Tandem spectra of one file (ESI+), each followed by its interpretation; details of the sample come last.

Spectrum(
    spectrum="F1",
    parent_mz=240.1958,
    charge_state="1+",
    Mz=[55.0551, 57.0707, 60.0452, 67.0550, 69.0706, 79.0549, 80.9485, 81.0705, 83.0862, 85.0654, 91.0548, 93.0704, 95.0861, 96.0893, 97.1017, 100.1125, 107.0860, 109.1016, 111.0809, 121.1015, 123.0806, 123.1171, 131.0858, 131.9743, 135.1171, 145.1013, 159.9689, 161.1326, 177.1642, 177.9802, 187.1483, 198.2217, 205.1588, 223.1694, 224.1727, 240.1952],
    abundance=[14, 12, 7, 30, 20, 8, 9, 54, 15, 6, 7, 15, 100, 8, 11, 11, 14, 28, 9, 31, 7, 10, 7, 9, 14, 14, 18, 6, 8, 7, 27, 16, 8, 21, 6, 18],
    ion=["C4H7+", "C4H9+", "", "C5H7+", "C5H9+", "C6H7+", "", "C6H9+", "C6H11+", "C5H9O+", "C7H7+", "C7H9+", "C7H11+", "", "C7H13+", "", "C8H11+", "C8H13+", "C7H11O+", "C9H13+", "C8H11O+", "C9H15+", "C10H11+", "", "C10H15+", "C11H13+ (loss of C3H13NO2)", "", "C12H17+ (loss of C2H9NO2)", "C13H21+ (loss of CH5NO2)", "", "C14H19+ (loss of 2 H2O + NH3)", "", "C14H21O+ (loss of H2O + NH3)", "C14H23O2+ (loss of NH3)", "", "C14H26NO2+ precursor"]
)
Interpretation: Composition C14H26NO2+; not identified further. Confidence 0.99. RT = 4.2 min

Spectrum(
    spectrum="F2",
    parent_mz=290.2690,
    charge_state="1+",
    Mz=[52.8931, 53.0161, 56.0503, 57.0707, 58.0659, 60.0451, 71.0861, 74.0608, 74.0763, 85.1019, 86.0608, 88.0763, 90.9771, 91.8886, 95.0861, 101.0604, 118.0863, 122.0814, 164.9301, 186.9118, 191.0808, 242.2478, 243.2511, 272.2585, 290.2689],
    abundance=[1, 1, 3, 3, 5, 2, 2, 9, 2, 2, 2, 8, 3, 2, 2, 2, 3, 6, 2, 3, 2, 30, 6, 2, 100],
    ion=["", "", "C3H6N+", "C4H9+", "C3H8N+", "C2H6NO+", "C5H11+", "C3H8NO+", "", "C6H13+", "C4H8NO+", "C4H10NO+", "", "", "C7H11+", "C5H9O2+", "C5H12NO2+", "C4H12NO3+", "", "", "", "C15H32NO+ (loss of CH4O2)", "", "C16H34NO2+ (loss of H2O)", "C16H36NO3+ precursor"]
)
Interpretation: Composition C16H36NO3+; not identified further. Class: Organonitrogen compounds. Confidence 0.99. RT = 4.3 min

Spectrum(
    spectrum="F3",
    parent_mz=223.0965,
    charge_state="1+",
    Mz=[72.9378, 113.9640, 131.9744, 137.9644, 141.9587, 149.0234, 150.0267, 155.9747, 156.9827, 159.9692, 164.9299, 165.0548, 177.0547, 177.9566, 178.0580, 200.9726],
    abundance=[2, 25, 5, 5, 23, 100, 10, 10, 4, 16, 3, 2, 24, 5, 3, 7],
    ion=["", "", "", "", "", "C8H5O3+ (loss of C4H10O)", "", "", "", "", "", "", "C10H9O3+ (loss of C2H6O)", "", "", ""]
)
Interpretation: Diethyl phthalate, CCOC(=O)c1ccccc1C(=O)OCC; C12H14O4, [M+H]+. No standard was run. Class: Benzene and substituted derivatives. Confidence 0.95. RT = 4.4 min.
Ranked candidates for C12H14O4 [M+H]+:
Diethyl phthalate, CCOC(=O)c1ccccc1C(=O)OCC: 95%
none of these: 5%

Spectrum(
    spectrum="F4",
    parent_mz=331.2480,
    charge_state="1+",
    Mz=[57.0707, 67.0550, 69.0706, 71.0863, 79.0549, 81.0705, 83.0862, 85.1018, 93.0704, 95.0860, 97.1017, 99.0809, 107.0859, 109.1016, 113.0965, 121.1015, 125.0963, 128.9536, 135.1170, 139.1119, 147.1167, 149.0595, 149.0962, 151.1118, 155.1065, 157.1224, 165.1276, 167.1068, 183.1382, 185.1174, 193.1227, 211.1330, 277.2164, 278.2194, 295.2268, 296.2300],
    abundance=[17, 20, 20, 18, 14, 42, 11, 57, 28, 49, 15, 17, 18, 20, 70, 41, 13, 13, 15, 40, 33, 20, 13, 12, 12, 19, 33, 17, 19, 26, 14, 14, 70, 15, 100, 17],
    ion=["C4H9+", "C5H7+", "C5H9+", "C5H11+", "C6H7+", "C6H9+", "C6H11+", "C6H13+", "C7H9+", "C7H11+", "C7H13+", "C6H11O+", "C8H11+", "C8H13+", "C7H13O+", "C9H13+", "C8H13O+", "", "C10H15+", "C9H15O+", "C11H15+", "C9H9O2+", "C10H13O+", "C10H15O+", "", "", "C11H17O+", "C10H15O2+", "C11H19O2+", "", "", "", "C18H29O2+ (loss of 3 H2O)", "", "C18H31O3+ (loss of 2 H2O)", ""]
)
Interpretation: Level 3: related to FA 18:1;O2, with +O (+15.9949 Da). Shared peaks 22, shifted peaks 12. Likely C18H34O5, observed as [M+H]+. Likely change: an extra oxygen (hydroxylated or oxidized form). Treat the relationship as a lead only. RT = 4.4 min

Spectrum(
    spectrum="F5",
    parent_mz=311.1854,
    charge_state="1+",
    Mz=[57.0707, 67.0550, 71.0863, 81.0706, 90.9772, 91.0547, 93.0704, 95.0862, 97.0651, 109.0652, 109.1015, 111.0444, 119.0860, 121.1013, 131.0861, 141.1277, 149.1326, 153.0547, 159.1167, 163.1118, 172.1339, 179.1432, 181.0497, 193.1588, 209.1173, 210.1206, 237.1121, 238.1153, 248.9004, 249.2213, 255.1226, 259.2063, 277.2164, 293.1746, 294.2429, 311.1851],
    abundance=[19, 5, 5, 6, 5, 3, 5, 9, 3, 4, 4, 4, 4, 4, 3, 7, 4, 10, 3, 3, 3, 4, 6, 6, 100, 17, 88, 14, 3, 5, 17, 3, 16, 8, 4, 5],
    ion=["C4H9+", "C5H7+", "C5H11+", "C6H9+", "", "", "C7H9+", "C7H11+", "", "C7H9O+", "", "", "C9H11+", "C9H13+", "", "C9H17O+", "C11H17+", "C8H9O3+", "", "", "", "C12H19O+", "C9H9O4+", "C13H21O+", "C12H17O3+", "", "C13H17O4+ (loss of C4H10O)", "", "", "", "C13H19O5+ (loss of C4H8)", "", "", "C17H25O4+ (loss of H2O)", "", "C17H27O5+ precursor"]
)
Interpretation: Ion formula probably C17H27O5+. Confidence 0.83. RT = 4.6 min

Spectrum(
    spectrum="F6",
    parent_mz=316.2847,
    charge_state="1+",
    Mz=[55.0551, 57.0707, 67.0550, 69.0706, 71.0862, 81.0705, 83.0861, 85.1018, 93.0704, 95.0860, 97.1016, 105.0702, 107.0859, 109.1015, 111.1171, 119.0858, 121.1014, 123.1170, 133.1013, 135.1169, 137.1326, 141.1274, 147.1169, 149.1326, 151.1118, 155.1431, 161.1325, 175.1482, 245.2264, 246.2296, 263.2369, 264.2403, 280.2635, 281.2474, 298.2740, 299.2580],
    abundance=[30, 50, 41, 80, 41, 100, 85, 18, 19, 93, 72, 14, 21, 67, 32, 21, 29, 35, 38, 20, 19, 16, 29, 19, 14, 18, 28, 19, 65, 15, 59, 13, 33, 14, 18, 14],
    ion=["C4H7+", "C4H9+", "C5H7+", "C5H9+", "C5H11+", "C6H9+", "C6H11+", "C6H13+", "C7H9+", "C7H11+", "C7H13+", "C8H9+", "C8H11+", "C8H13+", "C8H15+", "C9H11+", "C9H13+", "C9H15+", "C10H13+", "C10H15+", "C10H17+", "C9H17O+", "C11H15+", "C11H17+", "C10H15O+", "C10H19O+", "C12H17+", "", "C18H29+ (loss of H9NO3)", "", "C18H31O+ (loss of 2 H2O + NH3)", "", "C18H34NO+ (loss of 2 H2O)", "C18H33O2+ (loss of H2O + NH3)", "C18H36NO2+ (loss of H2O)", "C18H35O3+ (loss of NH3)"]
)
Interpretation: Composition C18H38NO3+; not identified further. Confidence 1.00. RT = 4.6 min

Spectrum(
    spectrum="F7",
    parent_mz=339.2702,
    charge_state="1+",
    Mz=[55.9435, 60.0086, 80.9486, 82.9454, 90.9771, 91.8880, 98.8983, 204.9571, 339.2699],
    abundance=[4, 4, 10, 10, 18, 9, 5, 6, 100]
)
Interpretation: Not annotated. RT = 4.7 min

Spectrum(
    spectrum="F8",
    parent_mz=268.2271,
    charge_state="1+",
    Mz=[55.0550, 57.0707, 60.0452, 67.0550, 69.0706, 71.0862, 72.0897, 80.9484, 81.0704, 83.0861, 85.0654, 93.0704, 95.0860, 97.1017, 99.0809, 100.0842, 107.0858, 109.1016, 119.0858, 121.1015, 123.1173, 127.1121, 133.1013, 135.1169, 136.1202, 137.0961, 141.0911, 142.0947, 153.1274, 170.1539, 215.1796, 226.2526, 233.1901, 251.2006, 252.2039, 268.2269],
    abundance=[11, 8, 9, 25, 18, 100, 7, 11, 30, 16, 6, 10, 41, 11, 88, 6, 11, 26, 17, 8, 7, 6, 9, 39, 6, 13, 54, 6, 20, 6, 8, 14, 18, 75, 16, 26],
    ion=["C4H7+", "C4H9+", "C2H6NO+", "C5H7+", "C5H9+", "C5H11+", "", "", "C6H9+", "C6H11+", "C5H9O+", "C7H9+", "C7H11+", "C7H13+", "C6H11O+", "", "C8H11+", "C8H13+", "C9H11+", "C9H13+", "C9H15+", "C8H15O+", "C10H13+", "C10H15+", "", "C9H13O+", "C8H13O2+", "", "C10H17O+", "C10H20NO+ (loss of C6H10O)", "C16H23+ (loss of 2 H2O + NH3)", "", "C16H25O+ (loss of H2O + NH3)", "C16H27O2+ (loss of NH3)", "", "C16H30NO2+ precursor"]
)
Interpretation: Composition C16H30NO2+; not identified further. Confidence 0.96. RT = 4.7 min

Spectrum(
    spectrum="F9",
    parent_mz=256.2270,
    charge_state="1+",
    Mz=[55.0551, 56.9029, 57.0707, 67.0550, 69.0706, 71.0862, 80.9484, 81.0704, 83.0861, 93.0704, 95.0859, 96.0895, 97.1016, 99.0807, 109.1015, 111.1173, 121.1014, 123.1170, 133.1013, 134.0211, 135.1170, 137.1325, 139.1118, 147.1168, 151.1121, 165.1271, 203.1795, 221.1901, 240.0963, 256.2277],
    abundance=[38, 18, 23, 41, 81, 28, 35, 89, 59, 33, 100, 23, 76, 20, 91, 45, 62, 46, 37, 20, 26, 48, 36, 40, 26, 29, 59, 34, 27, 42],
    ion=["C4H7+", "", "C4H9+", "C5H7+", "C5H9+", "C5H11+", "", "C6H9+", "C6H11+", "C7H9+", "C7H11+", "", "C7H13+", "C6H11O+", "C8H13+", "C8H15+", "C9H13+", "C9H15+", "C10H13+", "", "C10H15+", "C10H17+", "C9H15O+", "", "", "", "C15H23+ (loss of 2 H2O + NH3)", "C15H25O+ (loss of H2O + NH3)", "", "C15H30NO2+ precursor"]
)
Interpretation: Composition C15H30NO2+; not identified further. Confidence 1.00. RT = 4.7 min

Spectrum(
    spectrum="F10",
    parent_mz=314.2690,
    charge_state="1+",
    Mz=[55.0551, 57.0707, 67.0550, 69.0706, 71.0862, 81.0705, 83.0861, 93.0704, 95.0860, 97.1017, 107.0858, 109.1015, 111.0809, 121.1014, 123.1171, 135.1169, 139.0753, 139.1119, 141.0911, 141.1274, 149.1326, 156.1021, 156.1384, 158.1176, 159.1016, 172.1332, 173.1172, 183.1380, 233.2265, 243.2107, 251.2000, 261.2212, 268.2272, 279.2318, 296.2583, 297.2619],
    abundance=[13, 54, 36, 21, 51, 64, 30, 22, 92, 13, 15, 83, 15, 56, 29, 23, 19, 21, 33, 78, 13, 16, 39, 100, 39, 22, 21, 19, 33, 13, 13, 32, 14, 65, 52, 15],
    ion=["C4H7+", "C4H9+", "C5H7+", "C5H9+", "C5H11+", "C6H9+", "C6H11+", "C7H9+", "C7H11+", "C7H13+", "C8H11+", "C8H13+", "C7H11O+", "C9H13+", "C9H15+", "C10H15+", "C8H11O2+", "C9H15O+", "C8H13O2+", "C9H17O+", "C11H17+", "C8H14NO2+", "C9H18NO+", "C8H16NO2+", "C8H15O3+", "C9H18NO2+", "C9H17O3+", "C11H19O2+", "C17H29+ (loss of CH7NO3)", "C18H27+ (loss of H9NO3)", "", "C18H29O+ (loss of 2 H2O + NH3)", "C16H30NO2+ (loss of C2H6O)", "C18H31O2+ (loss of H2O + NH3)", "C18H34NO2+ (loss of H2O)", ""]
)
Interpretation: Composition C18H36NO3+; not identified further. Confidence 1.00. RT = 4.8 min

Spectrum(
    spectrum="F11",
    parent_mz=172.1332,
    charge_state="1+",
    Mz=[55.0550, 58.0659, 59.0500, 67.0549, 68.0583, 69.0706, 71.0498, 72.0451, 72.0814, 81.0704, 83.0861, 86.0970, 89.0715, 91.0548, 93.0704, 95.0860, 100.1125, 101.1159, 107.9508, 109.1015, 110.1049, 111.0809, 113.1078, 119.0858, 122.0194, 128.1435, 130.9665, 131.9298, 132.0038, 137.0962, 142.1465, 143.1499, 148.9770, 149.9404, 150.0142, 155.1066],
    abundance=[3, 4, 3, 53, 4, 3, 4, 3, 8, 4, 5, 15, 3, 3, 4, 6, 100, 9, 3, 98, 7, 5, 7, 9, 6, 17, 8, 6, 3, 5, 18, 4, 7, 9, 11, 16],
    ion=["", "", "", "C5H7+", "", "", "", "", "", "", "C6H11+ (loss of C3H7NO2)", "", "", "", "", "C7H11+ (loss of C2H7NO2)", "", "", "", "C8H13+ (loss of CH5NO2)", "", "C7H11O+ (loss of C2H7NO)", "", "C9H11+ (loss of 2 H2O + NH3)", "", "", "", "", "", "C9H13O+ (loss of H2O + NH3)", "", "", "", "", "", "C9H15O2+ (loss of NH3)"]
)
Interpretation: Composition C9H18NO2+; not identified further. Confidence 1.00. RT = 4.8 min

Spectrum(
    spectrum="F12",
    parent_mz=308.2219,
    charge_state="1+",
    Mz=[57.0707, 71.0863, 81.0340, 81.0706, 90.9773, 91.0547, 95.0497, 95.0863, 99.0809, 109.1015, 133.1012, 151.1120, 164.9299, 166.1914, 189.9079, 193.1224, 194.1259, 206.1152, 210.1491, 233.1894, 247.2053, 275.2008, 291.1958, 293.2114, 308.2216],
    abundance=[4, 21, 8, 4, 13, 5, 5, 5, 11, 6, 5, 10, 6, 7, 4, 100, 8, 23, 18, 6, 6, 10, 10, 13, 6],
    ion=["C4H9+", "C5H11+", "C5H5O+", "C6H9+", "", "C7H7+", "C6H7O+", "C7H11+", "C6H11O+", "C8H13+", "C10H13+", "C10H15O+", "", "", "", "C12H17O2+", "", "", "C12H20NO2+ (loss of C6H10O)", "", "", "", "C18H27O3+ (loss of NH3)", "", "C18H30NO3+ precursor"]
)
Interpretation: Ion formula probably C18H30NO3+. This ion alone may not settle the call. Confidence 0.78. RT = 4.8 min

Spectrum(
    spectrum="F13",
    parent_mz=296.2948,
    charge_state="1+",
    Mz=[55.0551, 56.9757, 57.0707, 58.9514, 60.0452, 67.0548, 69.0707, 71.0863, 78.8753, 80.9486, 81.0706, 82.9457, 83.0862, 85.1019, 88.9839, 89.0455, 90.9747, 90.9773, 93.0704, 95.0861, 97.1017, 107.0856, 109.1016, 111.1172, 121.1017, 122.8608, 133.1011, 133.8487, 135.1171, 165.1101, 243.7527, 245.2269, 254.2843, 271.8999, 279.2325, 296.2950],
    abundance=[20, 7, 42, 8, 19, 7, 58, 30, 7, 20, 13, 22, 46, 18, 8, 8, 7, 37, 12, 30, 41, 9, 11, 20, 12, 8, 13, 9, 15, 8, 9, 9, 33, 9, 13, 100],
    ion=["C4H7+", "", "C4H9+", "", "C2H6NO+", "C5H7+", "C5H9+", "C5H11+", "", "", "C6H9+", "", "C6H11+", "C6H13+", "", "", "", "", "C7H9+", "C7H11+", "C7H13+", "C8H11+", "C8H13+", "C8H15+", "C9H13+", "", "C10H13+", "", "C10H15+", "", "", "", "C17H36N+ (loss of C2H2O)", "", "", "C19H38NO+ precursor"]
)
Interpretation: Composition C19H38NO+; not identified further. Confidence 0.99. RT = 5.0 min

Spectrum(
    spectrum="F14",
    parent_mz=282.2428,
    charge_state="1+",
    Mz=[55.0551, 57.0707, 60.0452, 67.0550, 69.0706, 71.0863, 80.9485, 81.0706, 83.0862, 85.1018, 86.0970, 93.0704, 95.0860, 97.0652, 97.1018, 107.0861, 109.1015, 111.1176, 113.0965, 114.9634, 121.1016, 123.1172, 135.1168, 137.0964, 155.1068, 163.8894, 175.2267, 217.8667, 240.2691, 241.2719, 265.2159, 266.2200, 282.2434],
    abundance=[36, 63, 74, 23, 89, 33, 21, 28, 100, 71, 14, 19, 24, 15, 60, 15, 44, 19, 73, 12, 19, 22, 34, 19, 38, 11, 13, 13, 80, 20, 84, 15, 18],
    ion=["C4H7+", "C4H9+", "C2H6NO+", "C5H7+", "C5H9+", "C5H11+", "", "C6H9+", "C6H11+", "C6H13+", "C5H12N+", "C7H9+", "C7H11+", "C6H9O+", "C7H13+", "C8H11+", "C8H13+", "C8H15+", "C7H13O+", "", "C9H13+", "C9H15+", "C10H15+", "C9H13O+", "C9H15O2+", "", "", "", "", "", "", "", "C17H32NO2+ precursor"]
)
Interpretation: Composition C17H32NO2+; not identified further. Confidence 0.97. RT = 5.0 min

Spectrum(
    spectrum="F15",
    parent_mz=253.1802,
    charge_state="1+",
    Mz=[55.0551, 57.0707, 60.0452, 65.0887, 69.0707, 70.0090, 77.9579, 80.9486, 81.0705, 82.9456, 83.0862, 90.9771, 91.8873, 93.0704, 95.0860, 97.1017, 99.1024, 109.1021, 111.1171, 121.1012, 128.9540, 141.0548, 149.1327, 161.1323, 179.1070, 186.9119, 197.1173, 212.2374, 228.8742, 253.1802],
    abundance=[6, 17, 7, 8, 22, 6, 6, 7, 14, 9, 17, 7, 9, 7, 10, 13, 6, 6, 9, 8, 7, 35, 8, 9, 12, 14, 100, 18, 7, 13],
    ion=["C4H7+", "C4H9+", "", "", "C5H9+", "", "", "", "C6H9+", "", "C6H11+", "", "", "C7H9+", "C7H11+", "C7H13+", "", "C8H13+", "C8H15+", "C9H13+", "", "C7H9O3+", "C11H17+", "C12H17+ (loss of C3H8O3)", "C11H15O2+ (loss of C4H10O)", "", "C11H17O3+ (loss of C4H8)", "", "", "C15H25O3+ precursor"]
)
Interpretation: C15H25O3+; most likely C15H24O3 as [M+H]+. No structure assigned. Confidence 0.94. RT = 5.0 min

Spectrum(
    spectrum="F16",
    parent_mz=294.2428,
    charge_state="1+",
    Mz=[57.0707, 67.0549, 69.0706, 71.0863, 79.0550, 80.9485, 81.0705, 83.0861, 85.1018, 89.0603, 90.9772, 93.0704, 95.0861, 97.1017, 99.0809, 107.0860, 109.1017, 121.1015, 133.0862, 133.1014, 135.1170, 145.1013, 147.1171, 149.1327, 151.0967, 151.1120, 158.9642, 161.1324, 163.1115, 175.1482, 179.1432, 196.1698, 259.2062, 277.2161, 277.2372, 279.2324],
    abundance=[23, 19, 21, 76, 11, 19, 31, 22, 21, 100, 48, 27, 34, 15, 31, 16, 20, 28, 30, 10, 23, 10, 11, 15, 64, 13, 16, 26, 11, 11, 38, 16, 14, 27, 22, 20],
    ion=["C4H9+", "C5H7+", "C5H9+", "C5H11+", "C6H7+", "", "C6H9+", "C6H11+", "C6H13+", "", "", "C7H9+", "C7H11+", "C7H13+", "C6H11O+", "C8H11+", "C8H13+", "C9H13+", "", "C10H13+", "C10H15+", "C11H13+", "C11H15+", "C11H17+", "", "C10H15O+", "", "C12H17+", "C11H15O+", "C13H19+", "C12H19O+", "C12H22NO+ (loss of C6H10O)", "C18H27O+ (loss of H2O + NH3)", "C18H29O2+ (loss of NH3)", "", ""]
)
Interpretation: Composition C18H32NO2+; not identified further. Confidence 1.00. RT = 5.1 min

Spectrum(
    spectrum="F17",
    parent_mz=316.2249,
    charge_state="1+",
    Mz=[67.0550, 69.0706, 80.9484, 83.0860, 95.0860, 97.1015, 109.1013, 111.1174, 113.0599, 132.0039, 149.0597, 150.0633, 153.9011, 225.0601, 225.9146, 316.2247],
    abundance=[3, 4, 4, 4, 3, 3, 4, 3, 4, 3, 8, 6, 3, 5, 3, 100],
    ion=["C5H7+", "C5H9+", "", "C6H11+", "C7H11+", "C7H13+", "C8H13+", "C8H15+", "C6H9O2+", "", "C9H9O2+", "", "", "", "", "C18H31NNaO2+ precursor"]
)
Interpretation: Composition C18H31NNaO2+; not identified further. This ion alone may not settle the call. Confidence 0.98. RT = 5.1 min

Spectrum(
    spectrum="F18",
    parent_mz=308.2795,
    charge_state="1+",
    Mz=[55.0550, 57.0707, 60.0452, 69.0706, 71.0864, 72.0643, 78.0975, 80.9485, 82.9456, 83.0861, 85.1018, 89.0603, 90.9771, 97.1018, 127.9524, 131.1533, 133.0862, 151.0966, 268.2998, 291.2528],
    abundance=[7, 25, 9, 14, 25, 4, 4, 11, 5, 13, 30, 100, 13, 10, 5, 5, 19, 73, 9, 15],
    ion=["C4H7+", "C4H9+", "", "C5H9+", "C5H11+", "", "", "", "", "C6H11+", "C6H13+", "", "", "C7H13+", "", "", "", "C6H15O4+", "", ""]
)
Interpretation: C16H38NO4+; most likely C16H34O4 as [M+NH4]+. No structure assigned. Class: Organooxygen compounds. Confidence 0.97. RT = 5.4 min.
Ranked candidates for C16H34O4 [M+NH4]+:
2-[2-(2-decoxyethoxy)ethoxy]ethanol, CCCCCCCCCCOCCOCCOCCO: 49%
2-[2-[2-(8-methylnonoxy)ethoxy]ethoxy]ethanol, CC(C)CCCCCCCOCCOCCOCCO: 14%
2-[2-[2-(3-methylnonoxy)ethoxy]ethoxy]ethanol, CCCCCCC(C)CCOCCOCCOCCO: 6%
2-[2-[2-(7-methylnonoxy)ethoxy]ethoxy]ethanol, CCC(C)CCCCCCOCCOCCOCCO: 4%
none of these: 27%

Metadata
Mass spectrometer: Q Exactive
Study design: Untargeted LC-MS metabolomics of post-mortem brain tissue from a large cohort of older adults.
Run type: blank
Project: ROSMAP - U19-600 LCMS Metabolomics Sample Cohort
